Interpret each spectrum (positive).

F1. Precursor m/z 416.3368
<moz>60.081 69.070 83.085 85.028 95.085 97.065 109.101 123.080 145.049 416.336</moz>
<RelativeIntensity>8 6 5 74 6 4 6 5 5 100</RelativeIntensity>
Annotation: Fragments are those of a acylcarnitine. Mass fits CAR 16:0;O, C23H45NO5, as [M+H]+. It comes off at 235 s. CE 32.
Peak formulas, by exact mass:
  416.336 C23H46NO5+ precursor
  145.049 C6H9O4+
  109.101 C8H13+
  97.065 C6H9O+
  95.085 C7H11+
  85.028 C4H5O2+
  83.085 C6H11+
  69.070 C5H9+
  60.081 C3H10N+

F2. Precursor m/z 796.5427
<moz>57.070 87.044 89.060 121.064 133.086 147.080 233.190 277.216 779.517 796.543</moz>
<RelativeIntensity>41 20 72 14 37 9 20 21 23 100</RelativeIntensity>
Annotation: Likely formula C40H74O14 ([M+NH4]+, ion C40H78NO14+). Likely class: Benzene and substituted derivatives. Estimated probability 0.97. It comes off at 235 s. CE 32.
Peak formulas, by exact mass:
  796.543 C40H78NO14+ precursor
  779.517 C40H75O14+
  277.216 C18H29O2+
  233.190 C16H25O+
  147.080 C10H11O+
  133.086 C6H13O3+
  121.064 C8H9O+
  89.060 C4H9O2+
  87.044 C4H7O2+
  57.070 C4H9+
Possible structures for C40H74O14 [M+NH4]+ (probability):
  Triton X-100.13, CC(C)(C)CC(C)(C)c1ccc(OCCOCCOCCOCCOCCOCCOCCOCCOCCOCCOCCOCCOCCO)cc1 0.48
  CCCCCCCCc1ccc(OCCOCCOCCOCCOCCOCCOCCOCCOCCOCCOCCOCCOCCO)cc1 0.15
  none of these 0.37

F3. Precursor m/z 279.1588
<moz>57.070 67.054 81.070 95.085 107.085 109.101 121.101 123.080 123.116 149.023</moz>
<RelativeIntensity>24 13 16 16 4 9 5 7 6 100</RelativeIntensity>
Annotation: C16H22O4, [M+H]+: Dibutyl phthalate or an isomer (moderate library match). CCCCOC(=O)c1ccccc1C(=O)OCCCC. Belongs to Benzenoids > Benzene and substituted derivatives. It comes off at 239 s. CE 32.
Peak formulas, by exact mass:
  149.023 C8H5O3+
  109.101 C8H13+
  95.085 C7H11+
  81.070 C6H9+
  67.054 C5H7+

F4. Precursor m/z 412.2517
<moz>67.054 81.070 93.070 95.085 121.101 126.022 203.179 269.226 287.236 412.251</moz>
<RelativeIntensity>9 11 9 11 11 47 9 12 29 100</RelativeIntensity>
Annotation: C22H37NO4S, seen as [M+H]+: FA 20:4 amide of taurine. The chain is known only by its carbons and double bonds. It comes off at 239 s. CE 32.
Peak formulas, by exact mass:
  412.251 C22H38NO4S+ precursor
  287.236 C20H31O+
  269.226 C20H29+
  203.179 C15H23+
  126.022 C2H8NO3S+
  95.085 C7H11+
  93.070 C7H9+
  81.070 C6H9+
  67.054 C5H7+

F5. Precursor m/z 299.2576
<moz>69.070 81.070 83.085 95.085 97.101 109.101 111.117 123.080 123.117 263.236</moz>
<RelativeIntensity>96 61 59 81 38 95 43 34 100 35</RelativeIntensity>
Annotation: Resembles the [M+H]+ spectrum of FA 16:1 (m/z 255.2319); the precursor differs by +C2H4O. Ion C18H35O3+, neutral C18H34O3. The formula is firmer than the structure. It comes off at 240 s. CE 32.
Peak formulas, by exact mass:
  111.117 C8H15+
  109.101 C8H13+
  97.101 C7H13+
  95.085 C7H11+
  83.085 C6H11+
  81.070 C6H9+
  69.070 C5H9+

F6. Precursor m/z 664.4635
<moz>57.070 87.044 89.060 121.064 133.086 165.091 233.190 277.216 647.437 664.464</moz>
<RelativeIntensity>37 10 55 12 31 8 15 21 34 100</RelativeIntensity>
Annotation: Level 3: related to the [M+NH4]+ ion of Nonoxynol-9, CCCCCCCCCc1ccc(OCCOCCOCCOCCOCCOCCOCCOCCOCCO)cc1, with +CH2O (+30.0106 Da). Ion C34H66NO11+, neutral C34H62O11. Treat the relationship as a lead only. It comes off at 241 s. CE 32.
Peak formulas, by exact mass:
  664.464 C34H66NO11+ precursor
  647.437 C34H63O11+
  277.216 C18H29O2+
  165.091 C10H13O2+
  133.086 C6H13O3+
  121.064 C8H9O+
  89.060 C4H9O2+
  87.044 C4H7O2+
  57.070 C4H9+

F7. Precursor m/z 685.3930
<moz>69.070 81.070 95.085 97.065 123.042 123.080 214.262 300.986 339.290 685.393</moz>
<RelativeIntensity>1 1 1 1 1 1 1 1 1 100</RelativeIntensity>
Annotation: Likely formula C34H62O11 ([M+K]+, ion C34H62KO11+). Another ion of the same compound would help confirm this. Estimated probability 0.93. It comes off at 242 s. CE 32.
Peak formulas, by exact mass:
  685.393 C34H62KO11+ precursor
  339.290 C21H39O3+
  97.065 C6H9O+
  95.085 C7H11+
  81.070 C6H9+
  69.070 C5H9+

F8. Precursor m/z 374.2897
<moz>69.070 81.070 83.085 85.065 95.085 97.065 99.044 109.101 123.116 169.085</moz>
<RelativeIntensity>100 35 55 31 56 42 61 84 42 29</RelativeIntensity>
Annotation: Likely formula C20H36O5 ([M+NH4]+, ion C20H40NO5+). Estimated probability 0.90. It comes off at 242 s. CE 32.
Peak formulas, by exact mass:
  169.085 C9H13O3+
  109.101 C8H13+
  99.044 C5H7O2+
  97.065 C6H9O+
  95.085 C7H11+
  85.065 C5H9O+
  83.085 C6H11+
  81.070 C6H9+
  69.070 C5H9+

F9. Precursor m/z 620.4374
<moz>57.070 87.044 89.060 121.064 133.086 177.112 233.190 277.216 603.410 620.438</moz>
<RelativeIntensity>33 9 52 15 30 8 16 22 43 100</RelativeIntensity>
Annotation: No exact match. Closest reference: Nonoxynol-9, CCCCCCCCCc1ccc(OCCOCCOCCOCCOCCOCCOCCOCCOCCO)cc1 ([M+NH4]+ 634.4525), shifted by -14.0157 (-CH2). Ion C32H62NO10+, neutral C32H58O10. Suggests one CH2 fewer (demethylated form or lower homolog). The link is tentative. It comes off at 243 s. CE 32.
Peak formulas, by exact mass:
  620.438 C32H62NO10+ precursor
  603.410 C32H59O10+
  277.216 C18H29O2+
  233.190 C16H25O+
  177.112 C8H17O4+
  133.086 C6H13O3+
  121.064 C8H9O+
  89.060 C4H9O2+
  87.044 C4H7O2+
  57.070 C4H9+

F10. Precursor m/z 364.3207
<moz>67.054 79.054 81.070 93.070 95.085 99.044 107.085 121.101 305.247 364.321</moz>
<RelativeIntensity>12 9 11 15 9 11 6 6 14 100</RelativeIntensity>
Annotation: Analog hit: rosiptor | C=C1CCC2C(CN)C(C3(C)CCC(O)CC3CO)CCC12C | [M+H]+ | delta +42.0470 | +C3H6. That gives C23H41NO2 ([M+H]+). The link is tentative. It comes off at 243 s. CE 32.
Peak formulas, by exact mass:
  364.321 C23H42NO2+ precursor
  107.085 C8H11+
  95.085 C7H11+
  93.070 C7H9+
  81.070 C6H9+
  79.054 C6H7+
  67.054 C5H7+

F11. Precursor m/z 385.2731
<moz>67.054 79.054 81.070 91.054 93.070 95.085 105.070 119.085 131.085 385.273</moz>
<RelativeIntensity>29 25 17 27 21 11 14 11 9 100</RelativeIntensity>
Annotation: The ion is C25H37O3+. Estimated probability 0.99. It comes off at 244 s. CE 32.
Peak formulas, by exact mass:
  385.273 C25H37O3+ precursor
  131.085 C10H11+
  119.085 C9H11+
  105.070 C8H9+
  95.085 C7H11+
  93.070 C7H9+
  91.054 C7H7+
  81.070 C6H9+
  79.054 C6H7+
  67.054 C5H7+

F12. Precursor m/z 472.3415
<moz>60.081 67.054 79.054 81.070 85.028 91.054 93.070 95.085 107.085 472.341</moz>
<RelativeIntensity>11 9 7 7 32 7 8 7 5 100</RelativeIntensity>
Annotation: The ion is C29H46NO4+. Likely class: Fatty Acyls. Estimated probability 1.00. It comes off at 244 s. CE 32.
Peak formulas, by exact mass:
  472.341 C29H46NO4+ precursor
  107.085 C8H11+
  95.085 C7H11+
  93.070 C7H9+
  91.054 C7H7+
  85.028 C4H5O2+
  81.070 C6H9+
  79.054 C6H7+
  67.054 C5H7+
  60.081 C3H10N+

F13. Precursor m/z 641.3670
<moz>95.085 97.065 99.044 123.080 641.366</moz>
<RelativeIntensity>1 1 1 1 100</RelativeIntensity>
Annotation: Likely formula C32H58O10 ([M+K]+, ion C32H58KO10+). Another ion of the same compound would help confirm this. Estimated probability 0.92. It comes off at 244 s. CE 32.
Peak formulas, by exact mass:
  641.366 C32H58KO10+ precursor
  99.044 C5H7O2+
  97.065 C6H9O+
  95.085 C7H11+

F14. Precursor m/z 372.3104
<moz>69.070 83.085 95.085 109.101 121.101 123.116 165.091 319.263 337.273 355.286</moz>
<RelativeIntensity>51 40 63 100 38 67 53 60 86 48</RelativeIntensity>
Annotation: Likely formula C21H38O4 ([M+NH4]+, ion C21H42NO4+). Estimated probability 0.97. It comes off at 245 s. CE 32.
Peak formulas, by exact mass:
  337.273 C21H37O3+
  319.263 C21H35O2+
  165.091 C10H13O2+
  109.101 C8H13+
  95.085 C7H11+
  83.085 C6H11+
  69.070 C5H9+

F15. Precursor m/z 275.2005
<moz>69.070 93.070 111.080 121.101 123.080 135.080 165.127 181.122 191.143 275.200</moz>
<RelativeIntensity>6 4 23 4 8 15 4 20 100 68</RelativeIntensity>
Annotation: The ion is C18H27O2+. Estimated probability 1.00. It comes off at 245 s. CE 32.
Peak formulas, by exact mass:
  275.200 C18H27O2+ precursor
  191.143 C13H19O+
  181.122 C11H17O2+
  165.127 C11H17O+
  135.080 C9H11O+
  111.080 C7H11O+
  69.070 C5H9+

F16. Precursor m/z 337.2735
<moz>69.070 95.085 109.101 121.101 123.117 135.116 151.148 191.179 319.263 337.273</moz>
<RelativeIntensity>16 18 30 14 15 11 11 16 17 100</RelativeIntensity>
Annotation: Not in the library, but it fragments like FA 18:2 offset by +56.0262 = +C3H4O. That gives C21H36O3 ([M+H]+). The link is tentative. May be an in-source fragment of F14. It comes off at 245 s. CE 32.
Peak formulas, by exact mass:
  337.273 C21H37O3+ precursor
  319.263 C21H35O2+
  151.148 C11H19+
  135.116 C10H15+
  109.101 C8H13+
  95.085 C7H11+
  69.070 C5H9+

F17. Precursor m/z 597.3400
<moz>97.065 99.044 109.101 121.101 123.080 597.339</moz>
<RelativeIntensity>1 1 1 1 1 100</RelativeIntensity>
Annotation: Likely formula C30H54O9 ([M+K]+, ion C30H54KO9+). Another ion of the same compound would help confirm this. Estimated probability 0.93. It comes off at 246 s. CE 32.
Peak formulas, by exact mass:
  597.339 C30H54KO9+ precursor
  109.101 C8H13+
  99.044 C5H7O2+
  97.065 C6H9O+

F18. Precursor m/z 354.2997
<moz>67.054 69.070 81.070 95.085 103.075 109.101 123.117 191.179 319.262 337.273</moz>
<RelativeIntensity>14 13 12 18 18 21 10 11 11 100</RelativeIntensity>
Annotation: The ion is C21H40NO3+. Estimated probability 0.93. It comes off at 247 s. CE 32.
Peak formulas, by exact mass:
  337.273 C21H37O3+
  319.262 C21H35O2+
  191.179 C14H23+
  109.101 C8H13+
  103.075 C5H11O2+
  95.085 C7H11+
  81.070 C6H9+
  69.070 C5H9+
  67.054 C5H7+

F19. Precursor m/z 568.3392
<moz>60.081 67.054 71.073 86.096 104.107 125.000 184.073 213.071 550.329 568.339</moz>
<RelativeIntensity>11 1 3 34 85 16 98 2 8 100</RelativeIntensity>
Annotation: LPC 22:6, C30H50NO7P, [M+H]+; lysophosphatidylcholine by its class-specific fragments. The chain is known only by its carbons and double bonds. It comes off at 250 s. CE 32.
Peak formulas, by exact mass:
  568.339 C30H51NO7P+ precursor
  550.329 C30H49NO6P+
  184.073 C5H15NO4P+
  125.000 C2H6O4P+
  104.107 C5H14NO+
  86.096 C5H12N+
  60.081 C3H10N+

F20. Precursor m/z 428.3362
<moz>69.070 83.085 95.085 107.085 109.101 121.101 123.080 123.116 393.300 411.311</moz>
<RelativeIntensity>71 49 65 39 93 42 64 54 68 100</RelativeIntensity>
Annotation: Likely formula C24H42O5 ([M+NH4]+, ion C24H46NO5+). Estimated probability 0.95. It comes off at 251 s. CE 32.
Peak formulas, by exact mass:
  411.311 C24H43O5+
  393.300 C24H41O4+
  109.101 C8H13+
  107.085 C8H11+
  95.085 C7H11+
  83.085 C6H11+
  69.070 C5H9+

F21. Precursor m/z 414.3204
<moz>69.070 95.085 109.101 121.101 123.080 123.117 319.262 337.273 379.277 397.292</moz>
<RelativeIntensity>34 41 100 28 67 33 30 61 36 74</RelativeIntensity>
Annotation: Best ion formula, uncertain: C23H44NO5+. Estimated probability 0.77. It comes off at 252 s. CE 32.
Peak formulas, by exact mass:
  337.273 C21H37O3+
  319.262 C21H35O2+
  109.101 C8H13+
  95.085 C7H11+
  69.070 C5H9+

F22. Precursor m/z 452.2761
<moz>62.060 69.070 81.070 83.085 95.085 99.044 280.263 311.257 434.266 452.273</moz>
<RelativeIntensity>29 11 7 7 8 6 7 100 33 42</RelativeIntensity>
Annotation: lysophosphatidylethanolamine; LPE 16:1; C21H42NO7P; [M+H]+. It comes off at 253 s. CE 32.
Peak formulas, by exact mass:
  452.273 C21H43NO7P+ precursor
  434.266 C21H41NO6P+
  311.257 C19H35O3+
  280.263 C18H34NO+
  99.044 C5H7O2+
  95.085 C7H11+
  83.085 C6H11+
  81.070 C6H9+
  69.070 C5H9+
  62.060 C2H8NO+

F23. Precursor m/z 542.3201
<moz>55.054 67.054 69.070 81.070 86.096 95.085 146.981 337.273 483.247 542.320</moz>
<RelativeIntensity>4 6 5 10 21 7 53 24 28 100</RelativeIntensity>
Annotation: Likely formula C26H50NO7P ([M+Na]+, ion C26H50NNaO7P+). Likely class: Glycerophospholipids. Estimated probability 0.97. It comes off at 256 s. CE 32.
Peak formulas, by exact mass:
  542.320 C26H50NNaO7P+ precursor
  483.247 C23H41NaO7P+
  337.273 C21H37O3+
  146.981 C2H5NaO4P+
  95.085 C7H11+
  86.096 C5H12N+
  81.070 C6H9+
  69.070 C5H9+
  67.054 C5H7+
  55.054 C4H7+

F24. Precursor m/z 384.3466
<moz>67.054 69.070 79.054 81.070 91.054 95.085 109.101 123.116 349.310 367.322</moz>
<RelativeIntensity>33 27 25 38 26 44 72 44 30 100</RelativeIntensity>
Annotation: The ion is C23H46NO3+. Estimated probability 1.00. It comes off at 256 s. CE 32.
Peak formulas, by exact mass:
  367.322 C23H43O3+
  349.310 C23H41O2+
  109.101 C8H13+
  95.085 C7H11+
  91.054 C7H7+
  81.070 C6H9+
  79.054 C6H7+
  69.070 C5H9+
  67.054 C5H7+

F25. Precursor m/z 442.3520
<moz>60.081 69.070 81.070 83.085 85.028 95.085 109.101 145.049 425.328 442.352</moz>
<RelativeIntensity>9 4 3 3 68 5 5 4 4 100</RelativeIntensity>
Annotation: Level 3: CAR 18:1;O | C25H47NO5 | [M+H]+. The places of the oxygens and of any double bond are not determined. It comes off at 257 s. CE 32.
Peak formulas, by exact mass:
  442.352 C25H48NO5+ precursor
  425.328 C25H45O5+
  145.049 C6H9O4+
  109.101 C8H13+
  95.085 C7H11+
  85.028 C4H5O2+
  83.085 C6H11+
  81.070 C6H9+
  69.070 C5H9+
  60.081 C3H10N+

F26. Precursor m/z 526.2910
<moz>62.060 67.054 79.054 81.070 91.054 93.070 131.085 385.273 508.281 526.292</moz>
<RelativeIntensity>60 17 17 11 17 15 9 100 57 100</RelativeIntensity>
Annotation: [M+H]+ of LPE 22:6, C27H44NO7P (rule-based lipid annotation). The chain is known only by its carbons and double bonds. It comes off at 259 s. CE 32.
Peak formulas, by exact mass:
  526.292 C27H45NO7P+ precursor
  508.281 C27H43NO6P+
  385.273 C25H37O3+
  131.085 C10H11+
  93.070 C7H9+
  91.054 C7H7+
  81.070 C6H9+
  79.054 C6H7+
  67.054 C5H7+
  62.060 C2H8NO+

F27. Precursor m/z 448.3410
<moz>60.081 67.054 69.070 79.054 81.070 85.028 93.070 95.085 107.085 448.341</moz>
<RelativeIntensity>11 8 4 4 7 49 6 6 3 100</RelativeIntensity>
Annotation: [M+H]+ of CAR 20:4, C27H45NO4; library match, given at the level the spectrum supports. Compound class: acylcarnitine. It comes off at 259 s. CE 32.
Peak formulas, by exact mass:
  448.341 C27H46NO4+ precursor
  107.085 C8H11+
  95.085 C7H11+
  93.070 C7H9+
  85.028 C4H5O2+
  81.070 C6H9+
  79.054 C6H7+
  69.070 C5H9+
  67.054 C5H7+
  60.081 C3H10N+

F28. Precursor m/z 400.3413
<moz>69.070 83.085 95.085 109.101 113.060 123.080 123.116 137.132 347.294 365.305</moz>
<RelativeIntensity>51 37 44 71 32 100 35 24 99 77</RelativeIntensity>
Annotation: Likely formula C23H42O4 ([M+NH4]+, ion C23H46NO4+). Estimated probability 0.98. It comes off at 260 s. CE 32.
Peak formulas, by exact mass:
  365.305 C23H41O3+
  347.294 C23H39O2+
  137.132 C10H17+
  113.060 C6H9O2+
  109.101 C8H13+
  95.085 C7H11+
  83.085 C6H11+
  69.070 C5H9+

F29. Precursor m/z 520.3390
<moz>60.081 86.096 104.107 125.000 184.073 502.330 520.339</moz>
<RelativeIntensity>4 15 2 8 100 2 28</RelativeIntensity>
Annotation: The ion is C26H51NO7P+. Likely class: Glycerophospholipids. Estimated probability 1.00. It comes off at 260 s. CE 32.
Peak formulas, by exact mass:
  520.339 C26H51NO7P+ precursor
  184.073 C5H15NO4P+
  125.000 C2H6O4P+
  86.096 C5H12N+

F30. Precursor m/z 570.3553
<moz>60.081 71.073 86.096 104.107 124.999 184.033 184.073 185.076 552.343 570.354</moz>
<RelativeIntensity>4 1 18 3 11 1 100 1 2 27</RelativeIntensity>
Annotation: lysophosphatidylcholine; LPC 22:5; C30H52NO7P; [M+H]+. It comes off at 260 s. CE 32.
Peak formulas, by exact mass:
  570.354 C30H53NO7P+ precursor
  184.073 C5H15NO4P+
  124.999 C2H6O4P+
  86.096 C5H12N+
  60.081 C3H10N+

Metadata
Organism: Mus musculus
Acquired on: Thermo Q Exactive HF hybrid Orbitrap
Sample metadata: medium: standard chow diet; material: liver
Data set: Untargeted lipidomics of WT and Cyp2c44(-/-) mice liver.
